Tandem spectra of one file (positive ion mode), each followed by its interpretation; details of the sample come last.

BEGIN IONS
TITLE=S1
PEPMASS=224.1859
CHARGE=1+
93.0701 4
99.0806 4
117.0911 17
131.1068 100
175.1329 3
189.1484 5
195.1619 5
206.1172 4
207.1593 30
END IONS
Ion C10H26NO4+, likely [M+NH4]+ of C10H22O4; structure open. Class: Organooxygen compounds. (p = 0.98). RT = 311 s.
Candidates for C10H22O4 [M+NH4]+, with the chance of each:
  COCC(C)OCC(C)OCC(C)O 0.08
  3-[3-(3-methoxypropoxy)propoxy]propan-1-ol, COCCCOCCCOCCCO 0.07
  1-[1-(2-methoxypropoxy)propan-2-yloxy]propan-2-ol, COC(C)COCC(C)OCC(C)O 0.07
  1-[2-(2-methoxypropoxy)propoxy]propan-2-ol, COC(C)COC(C)COCC(C)O 0.03
  other 0.75
Peak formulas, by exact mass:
  117.0911 = C6H13O2+
  131.1068 = C7H15O2+
  189.1484 = C10H21O3+
  207.1593 = C10H23O4+

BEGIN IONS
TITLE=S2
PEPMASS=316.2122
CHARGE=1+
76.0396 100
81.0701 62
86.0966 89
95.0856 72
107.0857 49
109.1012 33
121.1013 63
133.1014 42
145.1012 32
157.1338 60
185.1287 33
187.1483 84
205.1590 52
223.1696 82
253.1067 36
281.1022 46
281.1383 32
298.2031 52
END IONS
Ion C16H30NO5+, likely [M+H]+ of C16H29NO5; structure open. (p = 0.93). RT = 285 s.
Peak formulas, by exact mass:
  76.0396 = C2H6NO2+
  81.0701 = C6H9+
  86.0966 = C5H12N+
  95.0856 = C7H11+
  107.0857 = C8H11+
  109.1012 = C8H13+
  121.1013 = C9H13+
  133.1014 = C10H13+
  145.1012 = C11H13+
  187.1483 = C14H19+
  205.1590 = C14H21O+
  223.1696 = C14H23O2+

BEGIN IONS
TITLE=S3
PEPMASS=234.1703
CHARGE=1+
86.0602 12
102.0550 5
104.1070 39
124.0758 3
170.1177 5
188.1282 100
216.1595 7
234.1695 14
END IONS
Composition C11H24NO4+; not identified further. Class: Organooxygen compounds. (p = 1.00). RT = 275 s.
Peak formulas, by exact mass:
  86.0602 = C4H8NO+
  102.0550 = C4H8NO2+
  104.1070 = C5H14NO+
  170.1177 = C9H16NO2+
  188.1282 = C9H18NO3+
  216.1595 = C11H22NO3+
  234.1695 = C11H24NO4+ precursor

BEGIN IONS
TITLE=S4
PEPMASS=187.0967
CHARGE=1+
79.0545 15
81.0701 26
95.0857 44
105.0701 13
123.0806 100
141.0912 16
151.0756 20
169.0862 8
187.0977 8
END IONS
Ion C9H15O4+, likely [M+H]+ of C9H14O4; structure open. (p = 0.89). RT = 271 s.
Peak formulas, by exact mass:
  79.0545 = C6H7+
  81.0701 = C6H9+
  95.0857 = C7H11+
  105.0701 = C8H9+
  123.0806 = C8H11O+
  141.0912 = C8H13O2+
  151.0756 = C9H11O2+
  169.0862 = C9H13O3+
  187.0977 = C9H15O4+ precursor

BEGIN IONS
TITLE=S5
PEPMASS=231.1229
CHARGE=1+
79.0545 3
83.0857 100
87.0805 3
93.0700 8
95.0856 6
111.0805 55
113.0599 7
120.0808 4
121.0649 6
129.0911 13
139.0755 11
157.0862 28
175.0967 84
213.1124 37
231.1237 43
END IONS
Composition C11H19O5+; not identified further. (p = 0.99). RT = 281 s.
Candidates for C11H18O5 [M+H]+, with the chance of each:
  8-(oxiran-2-ylmethoxy)-8-oxooctanoic acid, O=C(O)CCCCCCC(=O)OCC1CO1 0.24
  O=C1CCCCCCC(=O)OC(CO)CO1 (in silico) 0.03
  other 0.73
Peak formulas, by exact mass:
  83.0857 = C6H11+
  93.0700 = C7H9+
  95.0856 = C7H11+
  111.0805 = C7H11O+
  113.0599 = C6H9O2+
  121.0649 = C8H9O+
  129.0911 = C7H13O2+
  139.0755 = C8H11O2+
  157.0862 = C8H13O3+
  175.0967 = C8H15O4+
  213.1124 = C11H17O4+
  231.1237 = C11H19O5+ precursor

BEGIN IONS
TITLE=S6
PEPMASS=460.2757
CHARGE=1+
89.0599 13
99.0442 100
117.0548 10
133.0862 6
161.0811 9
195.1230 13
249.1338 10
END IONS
Ion C19H42NO11+, likely [M+NH4]+ of C19H38O11; structure open. (p = 0.98). RT = 274 s.
Candidates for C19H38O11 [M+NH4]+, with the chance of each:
  O=C(O)CCOCCOCCOCCOCCOCCOCCOCCOCCO 0.20
  O=C(CCOCCOCCOCCOCCO)OCCOCCOCCOCCO (in silico) 0.15
  other 0.65
Peak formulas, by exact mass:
  89.0599 = C4H9O2+
  99.0442 = C5H7O2+
  117.0548 = C5H9O3+
  133.0862 = C6H13O3+
  161.0811 = C7H13O4+
  195.1230 = C8H19O5+
  249.1338 = C11H21O6+

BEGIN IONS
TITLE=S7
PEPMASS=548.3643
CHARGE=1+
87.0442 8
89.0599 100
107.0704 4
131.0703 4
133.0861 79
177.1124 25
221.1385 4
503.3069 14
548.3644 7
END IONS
Ion C24H54NO12+, likely [M+NH4]+ of C24H50O12; structure open. Class: Organooxygen compounds. (p = 0.95). RT = 280 s.
Candidates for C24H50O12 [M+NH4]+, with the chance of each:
  CCOCCOCCOCCOCCOCCOCCOCCOCCOCCOCCOCCO (in silico) 0.13
  other 0.87
Peak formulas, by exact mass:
  87.0442 = C4H7O2+
  89.0599 = C4H9O2+
  107.0704 = C4H11O3+
  131.0703 = C6H11O3+
  133.0861 = C6H13O3+
  177.1124 = C8H17O4+
  221.1385 = C10H21O5+
  503.3069 = C22H47O12+
  548.3644 = C24H54NO12+ precursor

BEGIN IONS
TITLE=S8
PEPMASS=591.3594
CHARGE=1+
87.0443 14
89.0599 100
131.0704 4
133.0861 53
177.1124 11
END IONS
HO-PEG13-OH, C26H54O14, [M+H]+, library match (level 2). SMILES C(COCCOCCOCCOCCOCCOCCOCCOCCOCCOCCO)OCCOCCO. RT = 304 s.
Peak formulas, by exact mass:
  87.0443 = C4H7O2+
  89.0599 = C4H9O2+ (*CCOCCO)
  131.0704 = C6H11O3+
  133.0861 = C6H13O3+ (*CCOCCOCCO)
  177.1124 = C8H17O4+ (*CCOCCOCCOCCO)

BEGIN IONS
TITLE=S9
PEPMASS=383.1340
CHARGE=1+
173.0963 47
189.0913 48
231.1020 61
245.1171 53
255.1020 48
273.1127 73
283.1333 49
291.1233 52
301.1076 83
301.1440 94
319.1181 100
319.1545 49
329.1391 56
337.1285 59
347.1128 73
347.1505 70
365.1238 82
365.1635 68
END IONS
Not annotated. RT = 306 s

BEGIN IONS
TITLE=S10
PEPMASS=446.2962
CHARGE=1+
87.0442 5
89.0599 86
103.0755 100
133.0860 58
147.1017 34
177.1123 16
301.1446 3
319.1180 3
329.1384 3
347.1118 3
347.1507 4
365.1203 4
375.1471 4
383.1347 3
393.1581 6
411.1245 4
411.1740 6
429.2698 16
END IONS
Ion C19H44NO10+, likely [M+NH4]+ of C19H40O10; structure open. Class: Organooxygen compounds. (p = 0.99). RT = 297 s.
Candidates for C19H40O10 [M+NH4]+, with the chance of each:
  nonaethylene glycol monomethyl ether, COCCOCCOCCOCCOCCOCCOCCOCCOCCO 0.25
  other 0.75
Peak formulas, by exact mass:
  87.0442 = C4H7O2+
  89.0599 = C4H9O2+
  103.0755 = C5H11O2+
  133.0860 = C6H13O3+
  147.1017 = C7H15O3+
  177.1123 = C8H17O4+
  429.2698 = C19H41O10+

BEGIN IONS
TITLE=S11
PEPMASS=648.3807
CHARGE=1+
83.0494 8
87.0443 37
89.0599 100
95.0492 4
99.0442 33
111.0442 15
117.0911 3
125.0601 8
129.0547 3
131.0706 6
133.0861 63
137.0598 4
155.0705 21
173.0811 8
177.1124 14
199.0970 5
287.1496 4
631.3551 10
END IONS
Ion C28H58NO15+, likely [M+NH4]+ of C28H54O15; structure open. (p = 0.97). RT = 300 s.
Candidates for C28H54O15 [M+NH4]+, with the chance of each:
  OCCOCCOCCOCCOCCOCCOC1COC2C(OCCOCCOCCOCCOCCO)COC12 (in silico) 0.14
  other 0.86
Peak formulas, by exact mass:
  83.0494 = C5H7O+
  87.0443 = C4H7O2+
  89.0599 = C4H9O2+
  95.0492 = C6H7O+
  99.0442 = C5H7O2+
  111.0442 = C6H7O2+
  125.0601 = C7H9O2+
  131.0706 = C6H11O3+
  133.0861 = C6H13O3+
  155.0705 = C8H11O3+
  173.0811 = C8H13O4+
  177.1124 = C8H17O4+
  199.0970 = C10H15O4+
  631.3551 = C28H55O15+

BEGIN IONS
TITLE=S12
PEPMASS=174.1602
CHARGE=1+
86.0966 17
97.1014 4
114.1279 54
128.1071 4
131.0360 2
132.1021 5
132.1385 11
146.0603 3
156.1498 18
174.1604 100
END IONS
Ion C8H20N3O+, likely [M+H]+ of C8H19N3O; structure open. (p = 0.97). RT = 270 s.
Candidates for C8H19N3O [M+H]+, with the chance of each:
  2-(6-hydroxyheptyl)guanidine, CC(O)CCCCCN=C(N)N 0.09
  2-(3-hydroxyheptyl)guanidine, CCCCC(O)CCN=C(N)N 0.08
  other 0.83
Peak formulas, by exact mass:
  86.0966 = C5H12N+
  97.1014 = C7H13+
  114.1279 = C7H16N+
  128.1071 = C7H14NO+
  132.1385 = C7H18NO+
  156.1498 = C8H18N3+
  174.1604 = C8H20N3O+ precursor

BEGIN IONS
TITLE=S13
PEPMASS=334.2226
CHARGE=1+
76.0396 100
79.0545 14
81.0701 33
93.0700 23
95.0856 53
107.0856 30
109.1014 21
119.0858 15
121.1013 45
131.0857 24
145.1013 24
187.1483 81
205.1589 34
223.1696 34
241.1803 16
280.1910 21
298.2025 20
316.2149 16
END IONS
Ion C16H32NO6+, likely [M+H]+ of C16H31NO6; structure open. Class: Carboxylic acids and derivatives. (p = 0.97). RT = 298 s.
Candidates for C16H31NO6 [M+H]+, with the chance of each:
  O=C(O)CNC(=O)CCCCCCCC(O)C(O)CCCCO (in silico) 0.13
  other 0.87
Peak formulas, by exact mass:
  76.0396 = C2H6NO2+
  79.0545 = C6H7+
  81.0701 = C6H9+
  93.0700 = C7H9+
  95.0856 = C7H11+
  107.0856 = C8H11+
  109.1014 = C8H13+
  119.0858 = C9H11+
  121.1013 = C9H13+
  131.0857 = C10H11+
  145.1013 = C11H13+
  187.1483 = C14H19+
  205.1589 = C14H21O+
  223.1696 = C14H23O2+
  241.1803 = C14H25O3+
  280.1910 = C16H26NO3+
  298.2025 = C16H28NO4+

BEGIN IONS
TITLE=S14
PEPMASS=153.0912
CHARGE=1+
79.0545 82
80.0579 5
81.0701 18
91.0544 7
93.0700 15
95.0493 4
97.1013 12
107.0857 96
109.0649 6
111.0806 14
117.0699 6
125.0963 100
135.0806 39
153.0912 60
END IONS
Composition C9H13O2+; not identified further. Possibly formed in the source. (p = 1.00). RT = 273 s.
Peak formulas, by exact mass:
  79.0545 = C6H7+
  81.0701 = C6H9+
  91.0544 = C7H7+
  93.0700 = C7H9+
  97.1013 = C7H13+
  107.0857 = C8H11+
  109.0649 = C7H9O+
  111.0806 = C7H11O+
  117.0699 = C9H9+
  125.0963 = C8H13O+
  135.0806 = C9H11O+
  153.0912 = C9H13O2+ precursor

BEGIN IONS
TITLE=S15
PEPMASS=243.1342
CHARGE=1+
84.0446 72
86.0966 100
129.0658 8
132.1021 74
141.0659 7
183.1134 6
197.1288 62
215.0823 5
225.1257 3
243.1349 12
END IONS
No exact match. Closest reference: Pyroglutamylvaline, CC(C)C(NC(=O)C1CCC(=O)N1)C(=O)O ([M+H]+ 229.1183), shifted by +14.0157 (+CH2). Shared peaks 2, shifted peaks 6. Ion C11H19N2O4+, neutral C11H18N2O4. Suggests one more CH2 (methylated form or homolog). Treat the relationship as a lead only. RT = 254 s.
Peak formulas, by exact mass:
  84.0446 = C4H6NO+
  86.0966 = C5H12N+
  129.0658 = C5H9N2O2+
  132.1021 = C6H14NO2+
  183.1134 = C9H15N2O2+
  197.1288 = C10H17N2O2+
  243.1349 = C11H19N2O4+ precursor

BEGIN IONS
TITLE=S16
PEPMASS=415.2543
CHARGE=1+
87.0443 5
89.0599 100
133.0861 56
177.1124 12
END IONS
Level 3: C18H38O10 | [M+H]+ | Nonaethylene glycol or isomer | OCCOCCOCCOCCOCCOCCOCCOCCOCCO. RT = 253 s.
Peak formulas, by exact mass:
  87.0443 = C4H7O2+
  89.0599 = C4H9O2+
  133.0861 = C6H13O3+
  177.1124 = C8H17O4+

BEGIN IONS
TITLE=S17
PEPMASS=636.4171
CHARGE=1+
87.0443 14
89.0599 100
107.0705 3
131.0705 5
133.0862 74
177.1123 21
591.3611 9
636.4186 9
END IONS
Ion C28H62NO14+, likely [M+NH4]+ of C28H58O14; structure open. Class: Organooxygen compounds. (p = 0.94). RT = 304 s.
Candidates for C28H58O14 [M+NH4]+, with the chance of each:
  CCOCCOCCOCCOCCOCCOCCOCCOCCOCCOCCOCCOCCOCCO 0.19
  OCCOCCOCCOCCOCCOCCOCCCCOCCOCCOCCOCCOCCOCCO (in silico) 0.13
  other 0.68
Peak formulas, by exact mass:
  87.0443 = C4H7O2+
  89.0599 = C4H9O2+
  131.0705 = C6H11O3+
  133.0862 = C6H13O3+
  177.1123 = C8H17O4+
  636.4186 = C28H62NO14+ precursor

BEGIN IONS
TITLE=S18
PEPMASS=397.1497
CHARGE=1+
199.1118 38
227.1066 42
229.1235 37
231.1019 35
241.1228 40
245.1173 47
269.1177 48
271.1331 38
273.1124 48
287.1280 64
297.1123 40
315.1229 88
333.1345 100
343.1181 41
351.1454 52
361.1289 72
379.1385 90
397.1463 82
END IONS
Not annotated. RT = 297 s

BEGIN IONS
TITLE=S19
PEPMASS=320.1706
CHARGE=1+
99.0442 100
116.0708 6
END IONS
Composition C14H26NO7+; not identified further. (p = 0.93). RT = 286 s.
Peak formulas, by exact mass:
  99.0442 = C5H7O2+
  116.0708 = C5H10NO2+

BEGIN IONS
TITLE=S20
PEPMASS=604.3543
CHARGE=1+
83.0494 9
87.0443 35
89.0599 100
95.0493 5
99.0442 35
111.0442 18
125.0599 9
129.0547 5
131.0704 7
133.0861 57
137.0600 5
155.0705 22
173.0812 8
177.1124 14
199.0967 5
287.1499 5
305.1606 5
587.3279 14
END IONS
Ion C26H54NO14+, likely [M+NH4]+ of C26H50O14; structure open. (p = 0.97). RT = 288 s.
Peak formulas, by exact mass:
  83.0494 = C5H7O+
  87.0443 = C4H7O2+
  89.0599 = C4H9O2+
  95.0493 = C6H7O+
  99.0442 = C5H7O2+
  111.0442 = C6H7O2+
  125.0599 = C7H9O2+
  129.0547 = C6H9O3+
  131.0704 = C6H11O3+
  133.0861 = C6H13O3+
  137.0600 = C8H9O2+
  155.0705 = C8H11O3+
  173.0812 = C8H13O4+
  177.1124 = C8H17O4+
  199.0967 = C10H15O4+
  287.1499 = C14H23O6+
  305.1606 = C14H25O7+
  587.3279 = C26H51O14+

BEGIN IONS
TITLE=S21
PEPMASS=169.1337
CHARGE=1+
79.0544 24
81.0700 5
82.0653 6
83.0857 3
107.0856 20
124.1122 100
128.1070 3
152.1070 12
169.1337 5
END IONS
Composition C9H17N2O+; not identified further. (p = 1.00). RT = 305 s.
Peak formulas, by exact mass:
  79.0544 = C6H7+
  81.0700 = C6H9+
  82.0653 = C5H8N+
  107.0856 = C8H11+
  124.1122 = C8H14N+
  152.1070 = C9H14NO+
  169.1337 = C9H17N2O+ precursor

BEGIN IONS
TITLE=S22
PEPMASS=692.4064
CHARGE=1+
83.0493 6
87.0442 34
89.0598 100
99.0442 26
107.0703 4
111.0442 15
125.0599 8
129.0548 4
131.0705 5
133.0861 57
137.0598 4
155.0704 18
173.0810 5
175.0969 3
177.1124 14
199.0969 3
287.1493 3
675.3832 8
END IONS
Ion C30H62NO16+, likely [M+NH4]+ of C30H58O16; structure open. (p = 0.98). RT = 310 s.
Peak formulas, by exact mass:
  83.0493 = C5H7O+
  87.0442 = C4H7O2+
  89.0598 = C4H9O2+
  99.0442 = C5H7O2+
  107.0703 = C4H11O3+
  111.0442 = C6H7O2+
  125.0599 = C7H9O2+
  129.0548 = C6H9O3+
  131.0705 = C6H11O3+
  133.0861 = C6H13O3+
  137.0598 = C8H9O2+
  155.0704 = C8H11O3+
  173.0810 = C8H13O4+
  177.1124 = C8H17O4+

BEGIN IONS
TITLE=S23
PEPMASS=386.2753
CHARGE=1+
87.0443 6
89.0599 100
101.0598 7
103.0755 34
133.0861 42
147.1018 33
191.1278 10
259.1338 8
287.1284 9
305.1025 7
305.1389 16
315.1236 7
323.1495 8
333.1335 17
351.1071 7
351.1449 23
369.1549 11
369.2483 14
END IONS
Ion C17H40NO8+, likely [M+NH4]+ of C17H36O8; structure open. (p = 0.98). RT = 316 s.
Peak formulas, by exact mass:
  87.0443 = C4H7O2+
  89.0599 = C4H9O2+
  101.0598 = C5H9O2+
  103.0755 = C5H11O2+
  133.0861 = C6H13O3+
  147.1018 = C7H15O3+
  191.1278 = C9H19O4+
  369.2483 = C17H37O8+

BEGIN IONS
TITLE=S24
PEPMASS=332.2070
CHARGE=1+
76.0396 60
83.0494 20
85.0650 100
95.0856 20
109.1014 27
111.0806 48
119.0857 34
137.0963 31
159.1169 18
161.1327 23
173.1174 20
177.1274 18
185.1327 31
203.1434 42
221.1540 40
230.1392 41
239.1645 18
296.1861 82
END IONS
Composition C16H30NO6+; not identified further. (p = 0.94). RT = 302 s.
Peak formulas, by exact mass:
  76.0396 = C2H6NO2+
  83.0494 = C5H7O+
  85.0650 = C5H9O+
  95.0856 = C7H11+
  109.1014 = C8H13+
  111.0806 = C7H11O+
  119.0857 = C9H11+
  137.0963 = C9H13O+
  159.1169 = C12H15+
  161.1327 = C12H17+
  173.1174 = C9H17O3+
  177.1274 = C12H17O+
  185.1327 = C14H17+
  203.1434 = C14H19O+
  221.1540 = C14H21O2+
  230.1392 = C11H20NO4+
  239.1645 = C14H23O3+
  296.1861 = C16H26NO4+

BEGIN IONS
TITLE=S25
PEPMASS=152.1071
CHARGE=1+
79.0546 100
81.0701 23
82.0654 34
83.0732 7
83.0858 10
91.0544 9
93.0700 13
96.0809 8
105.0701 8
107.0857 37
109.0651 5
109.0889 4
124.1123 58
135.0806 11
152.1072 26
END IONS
Composition C9H14NO+; not identified further. (p = 0.99). RT = 276 s.
Peak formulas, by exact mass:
  79.0546 = C6H7+
  81.0701 = C6H9+
  82.0654 = C5H8N+
  83.0858 = C6H11+
  91.0544 = C7H7+
  93.0700 = C7H9+
  96.0809 = C6H10N+
  105.0701 = C8H9+
  107.0857 = C8H11+
  109.0651 = C7H9O+
  124.1123 = C8H14N+
  135.0806 = C9H11O+
  152.1072 = C9H14NO+ precursor

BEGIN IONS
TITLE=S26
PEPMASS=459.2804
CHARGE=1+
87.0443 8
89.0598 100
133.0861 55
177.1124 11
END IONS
decaethylene glycol, OCCOCCOCCOCCOCCOCCOCCOCCOCCOCCO; C20H42O11, [M+H]+. No standard was run. (p = 0.92). RT = 267 s.
Candidates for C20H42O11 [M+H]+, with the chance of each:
  decaethylene glycol, OCCOCCOCCOCCOCCOCCOCCOCCOCCOCCO 0.92
  other 0.08
Peak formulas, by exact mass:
  87.0443 = C4H7O2+
  89.0598 = C4H9O2+ (*CCOCCO)
  133.0861 = C6H13O3+ (*CCOCCOCCO)
  177.1124 = C8H17O4+ (*CCOCCOCCOCCO)

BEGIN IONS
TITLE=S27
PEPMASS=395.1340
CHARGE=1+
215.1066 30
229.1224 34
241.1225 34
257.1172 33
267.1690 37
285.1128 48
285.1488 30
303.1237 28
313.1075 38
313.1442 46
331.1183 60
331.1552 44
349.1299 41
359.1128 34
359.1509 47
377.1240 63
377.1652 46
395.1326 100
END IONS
Best ion formula, uncertain: C19H23O9+. (p = 0.67). RT = 298 s.
Peak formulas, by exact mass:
  215.1066 = C14H15O2+
  229.1224 = C15H17O2+
  241.1225 = C16H17O2+
  257.1172 = C16H17O3+
  285.1128 = C17H17O4+
  303.1237 = C17H19O5+
  313.1075 = C18H17O5+
  331.1183 = C18H19O6+
  359.1128 = C19H19O7+
  377.1240 = C19H21O8+
  395.1326 = C19H23O9+ precursor

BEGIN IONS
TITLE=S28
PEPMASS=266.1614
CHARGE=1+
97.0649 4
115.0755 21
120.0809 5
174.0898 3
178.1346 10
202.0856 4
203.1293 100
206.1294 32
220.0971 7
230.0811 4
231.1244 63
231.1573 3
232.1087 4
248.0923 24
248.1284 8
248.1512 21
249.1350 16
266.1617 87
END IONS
Ion C12H20N5O2+, likely [M+H]+ of C12H19N5O2; structure open. (p = 0.74). RT = 305 s.
Peak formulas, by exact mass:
  97.0649 = C6H9O+
  115.0755 = C6H11O2+
  120.0809 = C8H10N+
  178.1346 = C10H16N3+
  203.1293 = C11H15N4+
  206.1294 = C11H16N3O+
  231.1244 = C12H15N4O+
  248.1512 = C12H18N5O+
  249.1350 = C12H17N4O2+
  266.1617 = C12H20N5O2+ precursor

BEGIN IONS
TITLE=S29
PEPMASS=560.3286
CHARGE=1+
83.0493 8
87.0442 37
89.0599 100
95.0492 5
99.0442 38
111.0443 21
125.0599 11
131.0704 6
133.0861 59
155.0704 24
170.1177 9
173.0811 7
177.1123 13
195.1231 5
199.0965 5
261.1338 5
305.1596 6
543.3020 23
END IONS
Ion C24H50NO13+, likely [M+NH4]+ of C24H46O13; structure open. (p = 0.97). RT = 276 s.
Peak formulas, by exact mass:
  83.0493 = C5H7O+
  87.0442 = C4H7O2+
  89.0599 = C4H9O2+
  95.0492 = C6H7O+
  99.0442 = C5H7O2+
  111.0443 = C6H7O2+
  125.0599 = C7H9O2+
  131.0704 = C6H11O3+
  133.0861 = C6H13O3+
  155.0704 = C8H11O3+
  170.1177 = C9H16NO2+
  173.0811 = C8H13O4+
  177.1123 = C8H17O4+
  195.1231 = C8H19O5+
  199.0965 = C10H15O4+
  261.1338 = C12H21O6+
  305.1596 = C14H25O7+
  543.3020 = C24H47O13+

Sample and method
Source given for the study: environmental samples
Instrument: Q Exactive
Study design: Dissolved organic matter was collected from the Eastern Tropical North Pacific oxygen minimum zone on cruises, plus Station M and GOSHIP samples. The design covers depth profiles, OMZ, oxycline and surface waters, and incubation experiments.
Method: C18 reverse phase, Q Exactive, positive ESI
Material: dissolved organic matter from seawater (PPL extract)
Extract: solid phase extraction (PPL), methanol
Data set: Lab ETNP 2017 and 2018
